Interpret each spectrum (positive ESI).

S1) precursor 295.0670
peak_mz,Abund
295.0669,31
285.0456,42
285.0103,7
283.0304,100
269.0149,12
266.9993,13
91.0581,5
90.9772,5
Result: No annotation. Retention time: 495 s.

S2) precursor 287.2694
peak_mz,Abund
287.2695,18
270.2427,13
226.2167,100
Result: Likely formula C16H34N2O2 ([M+H]+, ion C16H35N2O2+). Retention time: 501 s.
Candidates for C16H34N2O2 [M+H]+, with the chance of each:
N-[2-(2-hydroxyethylamino)ethyl]dodecanamide, CCCCCCCCCCCC(=O)NCCNCCO: 0.23
other: 0.77
Annotated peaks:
287.2695 C16H35N2O2+ (precursor)
270.2427 C16H32NO2+ (loss of NH3)
226.2167 C14H28NO+ (loss of C2H7NO)

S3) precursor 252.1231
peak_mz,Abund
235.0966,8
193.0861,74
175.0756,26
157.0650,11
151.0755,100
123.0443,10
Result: Composition C13H18NO4+; not identified further. Retention time: 550 s.
Annotated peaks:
235.0966 C13H15O4+ (loss of NH3)
193.0861 C11H13O3+ (loss of C2H5NO)
175.0756 C11H11O2+ (loss of C2H7NO2)
157.0650 C11H9O+ (loss of C2H9NO3)
151.0755 C9H11O2+ (loss of C4H7NO2)
123.0443 C7H7O2+ (loss of C6H11NO2)

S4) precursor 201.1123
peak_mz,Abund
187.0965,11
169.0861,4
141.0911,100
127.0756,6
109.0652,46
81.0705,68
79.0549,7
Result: Composition C10H17O4+; not identified further. Retention time: 486 s.
Annotated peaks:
187.0965 C9H15O4+ (loss of CH2)
169.0861 C9H13O3+ (loss of CH4O)
141.0911 C8H13O2+ (loss of C2H4O2)
127.0756 C7H11O2+ (loss of C3H6O2)
109.0652 C7H9O+ (loss of C3H8O3)
81.0705 C6H9+ (loss of C4H8O4)
79.0549 C6H7+ (loss of C4H10O4)

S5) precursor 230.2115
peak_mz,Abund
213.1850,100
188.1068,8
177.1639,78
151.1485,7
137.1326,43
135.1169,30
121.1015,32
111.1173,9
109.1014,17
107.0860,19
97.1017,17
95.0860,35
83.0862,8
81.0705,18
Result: Composition C13H28NO2+; not identified further. Retention time: 556 s.
Annotated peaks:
213.1850 C13H25O2+ (loss of NH3)
177.1639 C13H21+ (loss of 2 H2O + NH3)
151.1485 C11H19+ (loss of C2H9NO2)
137.1326 C10H17+ (loss of C3H11NO2)
135.1169 C10H15+ (loss of C3H13NO2)
121.1015 C9H13+ (loss of C4H15NO2)
111.1173 C8H15+ (loss of C5H13NO2)
109.1014 C8H13+ (loss of C5H15NO2)
107.0860 C8H11+ (loss of C5H17NO2)
97.1017 C7H13+ (loss of C6H15NO2)
95.0860 C7H11+ (loss of C6H17NO2)
83.0862 C6H11+ (loss of C7H17NO2)
81.0705 C6H9+ (loss of C7H19NO2)

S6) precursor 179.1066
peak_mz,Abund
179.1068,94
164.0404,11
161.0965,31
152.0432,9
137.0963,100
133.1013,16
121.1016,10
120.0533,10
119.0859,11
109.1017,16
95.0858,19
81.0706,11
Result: Composition C11H15O2+; not identified further. Possibly formed in the source. Retention time: 515 s.
Annotated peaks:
179.1068 C11H15O2+ (precursor)
161.0965 C11H13O+ (loss of H2O)
137.0963 C9H13O+ (loss of C2H2O)
133.1013 C10H13+ (loss of CH2O2)
121.1016 C9H13+ (loss of C2H2O2)
119.0859 C9H11+ (loss of C2H4O2)
109.1017 C8H13+ (loss of C3H2O2)
95.0858 C7H11+ (loss of C4H4O2)
81.0706 C6H9+ (loss of C5H6O2)

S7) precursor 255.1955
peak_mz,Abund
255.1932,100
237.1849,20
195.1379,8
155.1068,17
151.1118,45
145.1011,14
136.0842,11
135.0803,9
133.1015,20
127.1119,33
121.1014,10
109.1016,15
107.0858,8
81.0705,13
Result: No annotation. Retention time: 547 s.

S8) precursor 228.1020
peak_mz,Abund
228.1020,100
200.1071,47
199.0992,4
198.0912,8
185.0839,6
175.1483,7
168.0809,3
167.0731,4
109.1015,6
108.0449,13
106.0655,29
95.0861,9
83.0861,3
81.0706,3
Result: Composition C14H14NO2+; not identified further. Retention time: 497 s.
Annotated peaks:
228.1020 C14H14NO2+ (precursor)
200.1071 C13H14NO+ (loss of CO)
198.0912 C13H12NO+ (loss of CH2O)
185.0839 C12H11NO+•
168.0809 C12H10N+ (loss of C2H4O2)
108.0449 C6H6NO+ (loss of C8H8O)
106.0655 C7H8N+ (loss of C7H6O2)
81.0706 C6H9+ (loss of C8H5NO2)

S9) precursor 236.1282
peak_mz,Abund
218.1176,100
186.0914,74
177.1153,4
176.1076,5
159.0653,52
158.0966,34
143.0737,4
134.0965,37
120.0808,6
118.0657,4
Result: Likely formula C13H17NO3 ([M+H]+, ion C13H18NO3+). Retention time: 547 s.
Annotated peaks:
218.1176 C13H16NO2+ (loss of H2O)
186.0914 C12H12NO+ (loss of CH6O2)
176.1076 C11H14NO+ (loss of C2H4O2)
158.0966 C11H12N+ (loss of C2H6O3)
134.0965 C9H12N+ (loss of C4H6O3)
120.0808 C8H10N+ (loss of C5H8O3)

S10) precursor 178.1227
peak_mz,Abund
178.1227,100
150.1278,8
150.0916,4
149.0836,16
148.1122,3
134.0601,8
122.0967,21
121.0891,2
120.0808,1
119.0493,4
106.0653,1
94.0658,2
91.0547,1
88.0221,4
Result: 4-(Diethylamino)benzaldehyde, C11H15NO, [M+H]+, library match (level 2). SMILES CCN(CC)c1ccc(C=O)cc1. Compound class: Benzenoids / Benzene and substituted derivatives. Retention time: 509 s.
Annotated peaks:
178.1227 C11H16NO+ (precursor)
150.1278 C10H16N+ (loss of CO)
150.0916 C9H12NO+ (loss of C2H4)
149.0836 C9H11NO+•
148.1122 C10H14N+ (loss of CH2O)
134.0601 C8H8NO+ (loss of C3H8)
122.0967 C8H12N+ (loss of C3H4O)
106.0653 C7H8N+ (loss of C4H8O)
94.0658 C6H8N+ (loss of C5H8O)

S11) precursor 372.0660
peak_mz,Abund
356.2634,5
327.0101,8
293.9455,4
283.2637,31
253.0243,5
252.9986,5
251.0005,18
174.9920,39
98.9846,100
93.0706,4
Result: Not annotated. Retention time: 559 s.

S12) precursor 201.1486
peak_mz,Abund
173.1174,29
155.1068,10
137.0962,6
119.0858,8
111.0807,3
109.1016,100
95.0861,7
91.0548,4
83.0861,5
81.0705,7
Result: Likely formula C11H20O3 ([M+H]+, ion C11H21O3+). Class: Fatty Acyls. Retention time: 544 s.
Candidates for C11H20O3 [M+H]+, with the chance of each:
Ethyl 9-oxononanoate, CCOC(=O)CCCCCCCC=O: 0.27
other: 0.73
Annotated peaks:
173.1174 C9H17O3+ (loss of C2H4)
155.1068 C9H15O2+ (loss of C2H6O)
137.0962 C9H13O+ (loss of C2H8O2)
119.0858 C9H11+ (loss of C2H10O3)
109.1016 C8H13+ (loss of C3H8O3)
95.0861 C7H11+ (loss of C4H10O3)
83.0861 C6H11+ (loss of C5H10O3)
81.0705 C6H9+ (loss of C5H12O3)

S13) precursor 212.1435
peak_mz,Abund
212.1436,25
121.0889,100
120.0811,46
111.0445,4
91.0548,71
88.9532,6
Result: Likely formula C15H17N ([M+H]+, ion C15H18N+). Class: Benzene and substituted derivatives. Retention time: 518 s.
Candidates, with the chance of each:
N-benzyl-N-ethylaniline, CCN(Cc1ccccc1)c1ccccc1 as [M+H]+: 0.08
benzyl-dimethyl-phenylazanium, C[N+](C)(Cc1ccccc1)c1ccccc1 as [M]+: 0.04
other: 0.88
Annotated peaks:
212.1436 C15H18N+ (precursor)
121.0889 C8H11N+•
120.0811 C8H10N+ (loss of C7H8)
91.0548 C7H7+ (loss of C8H11N)

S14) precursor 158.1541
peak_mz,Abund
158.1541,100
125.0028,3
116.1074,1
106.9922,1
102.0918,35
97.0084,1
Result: Likely formula C9H19NO ([M+H]+, ion C9H20NO+). Retention time: 489 s.
Annotated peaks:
158.1541 C9H20NO+ (precursor)
102.0918 C5H12NO+ (loss of C4H8)

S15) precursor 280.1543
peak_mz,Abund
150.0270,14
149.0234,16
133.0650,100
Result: Composition C15H22NO4+; not identified further. Retention time: 525 s.
Annotated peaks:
149.0234 C8H5O3+ (loss of C7H17NO)
133.0650 C9H9O+ (loss of C6H13NO3)

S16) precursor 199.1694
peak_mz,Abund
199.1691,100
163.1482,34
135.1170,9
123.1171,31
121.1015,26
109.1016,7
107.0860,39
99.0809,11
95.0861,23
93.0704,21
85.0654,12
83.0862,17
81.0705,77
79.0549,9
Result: Composition C12H23O2+; not identified further. Retention time: 518 s.
Annotated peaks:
199.1691 C12H23O2+ (precursor)
163.1482 C12H19+ (loss of 2 H2O)
135.1170 C10H15+ (loss of C2H8O2)
123.1171 C9H15+ (loss of C3H8O2)
121.1015 C9H13+ (loss of C3H10O2)
109.1016 C8H13+ (loss of C4H10O2)
107.0860 C8H11+ (loss of C4H12O2)
99.0809 C6H11O+ (loss of C6H12O)
95.0861 C7H11+ (loss of C5H12O2)
93.0704 C7H9+ (loss of C5H14O2)
85.0654 C5H9O+ (loss of C7H14O)
83.0862 C6H11+ (loss of C6H12O2)
81.0705 C6H9+ (loss of C6H14O2)
79.0549 C6H7+ (loss of C6H16O2)

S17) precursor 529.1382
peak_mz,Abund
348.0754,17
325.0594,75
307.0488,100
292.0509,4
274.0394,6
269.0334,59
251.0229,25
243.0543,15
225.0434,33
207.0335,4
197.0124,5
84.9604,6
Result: No confident match or formula. Retention time: 534 s.

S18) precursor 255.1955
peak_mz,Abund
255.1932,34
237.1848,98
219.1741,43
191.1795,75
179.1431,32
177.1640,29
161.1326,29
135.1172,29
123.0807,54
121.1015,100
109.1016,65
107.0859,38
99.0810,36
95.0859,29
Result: Composition C15H27O3+; not identified further. Retention time: 555 s.
Annotated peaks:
255.1932 C15H27O3+ (precursor)
237.1848 C15H25O2+ (loss of H2O)
219.1741 C15H23O+ (loss of 2 H2O)
191.1795 C14H23+ (loss of CH2O2 + H2O)
179.1431 C12H19O+ (loss of C3H8O2)
177.1640 C13H21+ (loss of C2H6O3)
161.1326 C12H17+ (loss of C3H10O3)
135.1172 C10H15+ (loss of C5H12O3)
123.0807 C8H11O+ (loss of C7H16O2)
121.1015 C9H13+ (loss of C6H14O3)
109.1016 C8H13+ (loss of C7H14O3)
107.0859 C8H11+ (loss of C7H16O3)
99.0810 C6H11O+ (loss of C9H16O2)
95.0859 C7H11+ (loss of C8H16O3)

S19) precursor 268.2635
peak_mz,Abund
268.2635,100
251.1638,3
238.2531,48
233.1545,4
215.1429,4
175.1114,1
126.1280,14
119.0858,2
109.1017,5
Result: Composition C17H34NO+; not identified further. Retention time: 506 s.
Annotated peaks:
268.2635 C17H34NO+ (precursor)
238.2531 C16H32N+ (loss of CH2O)
126.1280 C8H16N+ (loss of C9H18O)
119.0858 C9H11+ (loss of C8H23NO)
109.1017 C8H13+ (loss of C9H21NO)

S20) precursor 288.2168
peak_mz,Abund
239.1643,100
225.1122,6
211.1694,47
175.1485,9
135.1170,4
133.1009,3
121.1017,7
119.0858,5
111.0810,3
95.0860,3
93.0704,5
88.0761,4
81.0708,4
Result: Composition C15H30NO4+; not identified further. Retention time: 557 s.
Annotated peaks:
239.1643 C14H23O3+ (loss of CH7NO)
211.1694 C13H23O2+ (loss of C2H7NO2)
175.1485 C13H19+ (loss of C2H11NO4)
121.1017 C9H13+ (loss of C6H17NO4)
119.0858 C9H11+ (loss of C6H19NO4)
93.0704 C7H9+ (loss of C8H21NO4)
81.0708 C6H9+

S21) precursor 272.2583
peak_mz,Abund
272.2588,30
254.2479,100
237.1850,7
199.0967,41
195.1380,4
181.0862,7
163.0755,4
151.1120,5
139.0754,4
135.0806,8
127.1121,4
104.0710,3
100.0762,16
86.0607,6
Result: Likely formula C16H33NO2 ([M+H]+, ion C16H34NO2+). Retention time: 545 s.
Annotated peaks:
272.2588 C16H34NO2+ (precursor)
254.2479 C16H32NO+ (loss of H2O)
100.0762 C5H10NO+ (loss of C11H24O)
86.0607 C4H8NO+ (loss of C12H26O)

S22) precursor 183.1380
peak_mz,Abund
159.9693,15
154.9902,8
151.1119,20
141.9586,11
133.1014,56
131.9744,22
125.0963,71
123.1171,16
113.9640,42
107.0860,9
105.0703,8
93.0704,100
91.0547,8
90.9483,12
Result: Composition C11H19O2+; not identified further. Retention time: 486 s.
Annotated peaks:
151.1119 C10H15O+ (loss of CH4O)
133.1014 C10H13+ (loss of CH6O2)
125.0963 C8H13O+ (loss of C3H6O)
123.1171 C9H15+ (loss of C2H4O2)
107.0860 C8H11+ (loss of C3H8O2)
105.0703 C8H9+ (loss of C3H10O2)
93.0704 C7H9+ (loss of C4H10O2)
91.0547 C7H7+ (loss of C4H12O2)

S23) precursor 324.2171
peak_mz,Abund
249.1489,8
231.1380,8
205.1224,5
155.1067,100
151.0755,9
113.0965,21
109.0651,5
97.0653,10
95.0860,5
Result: Composition C18H30NO4+; not identified further. Retention time: 551 s.
Annotated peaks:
249.1489 C15H21O3+ (loss of C3H9NO)
231.1380 C15H19O2+ (loss of C3H11NO2)
205.1224 C13H17O2+ (loss of C5H13NO2)
155.1067 C9H15O2+ (loss of C9H15NO2)
151.0755 C9H11O2+ (loss of C9H19NO2)
113.0965 C7H13O+
109.0651 C7H9O+
97.0653 C6H9O+
95.0860 C7H11+

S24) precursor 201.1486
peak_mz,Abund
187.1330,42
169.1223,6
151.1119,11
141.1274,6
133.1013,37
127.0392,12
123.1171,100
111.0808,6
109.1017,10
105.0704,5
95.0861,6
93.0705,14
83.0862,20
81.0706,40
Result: Likely formula C11H20O3 ([M+H]+, ion C11H21O3+). Retention time: 505 s.
Candidates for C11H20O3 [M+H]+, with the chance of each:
Methyl 9-oxodecanoate, COC(=O)CCCCCCCC(C)=O: 0.43
methyl (2S,4S,6R)-2,4,6-trimethyl-7-oxoheptanoate, COC(=O)C(C)CC(C)CC(C)C=O: 0.05
other: 0.52
Annotated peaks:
187.1330 C10H19O3+ (loss of CH2)
169.1223 C10H17O2+ (loss of CH4O)
151.1119 C10H15O+ (loss of CH6O2)
141.1274 C9H17O+ (loss of C2H4O2)
133.1013 C10H13+ (loss of CH8O3)
123.1171 C9H15+ (loss of C2H6O3)
111.0808 C7H11O+ (loss of C4H10O2)
109.1017 C8H13+ (loss of C3H8O3)
105.0704 C8H9+ (loss of C3H12O3)
95.0861 C7H11+ (loss of C4H10O3)
93.0705 C7H9+ (loss of C4H12O3)
83.0862 C6H11+ (loss of C5H10O3)
81.0706 C6H9+ (loss of C5H12O3)

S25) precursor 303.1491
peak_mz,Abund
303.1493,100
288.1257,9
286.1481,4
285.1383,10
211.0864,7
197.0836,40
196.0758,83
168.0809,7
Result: Likely formula C20H18N2O ([M+H]+, ion C20H19N2O+). Retention time: 499 s.
Annotated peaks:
303.1493 C20H19N2O+ (precursor)
288.1257 C19H16N2O+•
285.1383 C20H17N2+ (loss of H2O)
211.0864 C13H11N2O+ (loss of C7H8)
197.0836 C13H11NO+•
196.0758 C13H10NO+ (loss of C7H9N)
168.0809 C12H10N+ (loss of C8H9NO)

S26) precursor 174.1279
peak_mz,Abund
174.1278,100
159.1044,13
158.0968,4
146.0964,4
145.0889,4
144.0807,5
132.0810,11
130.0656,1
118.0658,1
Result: 2,2,4-Trimethyl-1,2-dihydroquinoline, C12H15N, [M+H]+, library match (level 2). SMILES CC1=CC(C)(C)Nc2ccccc21. (Organoheterocyclic compounds / Quinolines and derivatives). Retention time: 535 s.
Annotated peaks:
174.1278 C12H16N+ (precursor)
159.1044 C11H13N+•
158.0968 C11H12N+ (loss of CH4)
145.0889 C10H11N+•
144.0807 C10H10N+ (loss of C2H6)
132.0810 C9H10N+ (loss of C3H6)
118.0658 C8H8N+ (loss of C4H8)

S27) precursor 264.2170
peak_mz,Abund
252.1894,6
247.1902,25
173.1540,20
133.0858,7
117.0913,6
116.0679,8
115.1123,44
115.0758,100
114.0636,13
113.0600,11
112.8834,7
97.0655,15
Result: Likely formula C13H26O4 ([M+NH4]+, ion C13H30NO4+). Retention time: 511 s.
Annotated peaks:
247.1902 C13H27O4+ (loss of NH3)
173.1540 C10H21O2+ (loss of C3H9NO2)
133.0858 C6H13O3+ (loss of C7H17NO)
117.0913 C6H13O2+ (loss of C7H17NO2)
115.1123 C7H15O+ (loss of C6H15NO3)
115.0758 C6H11O2+ (loss of C7H19NO2)
113.0600 C6H9O2+ (loss of C7H21NO2)
97.0655 C6H9O+ (loss of C7H21NO3)

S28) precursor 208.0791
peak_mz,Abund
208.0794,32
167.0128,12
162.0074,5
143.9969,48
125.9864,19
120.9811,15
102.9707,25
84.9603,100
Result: Unknown. Retention time: 502 s.

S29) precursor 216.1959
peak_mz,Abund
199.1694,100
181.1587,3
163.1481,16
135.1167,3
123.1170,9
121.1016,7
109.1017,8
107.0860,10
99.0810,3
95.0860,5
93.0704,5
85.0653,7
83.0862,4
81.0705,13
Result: Composition C12H26NO2+; not identified further. Class: Organooxygen compounds. Retention time: 529 s.
Annotated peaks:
199.1694 C12H23O2+ (loss of NH3)
163.1481 C12H19+ (loss of 2 H2O + NH3)
123.1170 C9H15+ (loss of C3H11NO2)
121.1016 C9H13+ (loss of C3H13NO2)
109.1017 C8H13+ (loss of C4H13NO2)
107.0860 C8H11+ (loss of C4H15NO2)
95.0860 C7H11+ (loss of C5H15NO2)
93.0704 C7H9+ (loss of C5H17NO2)
85.0653 C5H9O+ (loss of C7H17NO)
81.0705 C6H9+ (loss of C6H17NO2)

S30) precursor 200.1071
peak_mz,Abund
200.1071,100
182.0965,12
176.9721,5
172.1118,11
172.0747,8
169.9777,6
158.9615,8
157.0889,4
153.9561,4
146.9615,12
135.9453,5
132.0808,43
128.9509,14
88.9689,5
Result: Composition C13H14NO+; not identified further. Possibly formed in the source. Retention time: 504 s.
Annotated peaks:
200.1071 C13H14NO+ (precursor)
182.0965 C13H12N+ (loss of H2O)
172.1118 C12H14N+ (loss of CO)
132.0808 C9H10N+ (loss of C4H4O)

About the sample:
Source given for the study: environmental samples
Instrument: Q Exactive
Preparation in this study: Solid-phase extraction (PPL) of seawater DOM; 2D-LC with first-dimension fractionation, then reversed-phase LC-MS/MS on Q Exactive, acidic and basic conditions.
Material: seawater dissolved organic matter
Method: acidic mobile phase
Setting: surface seawater, pier
Title: 2D-DOM I
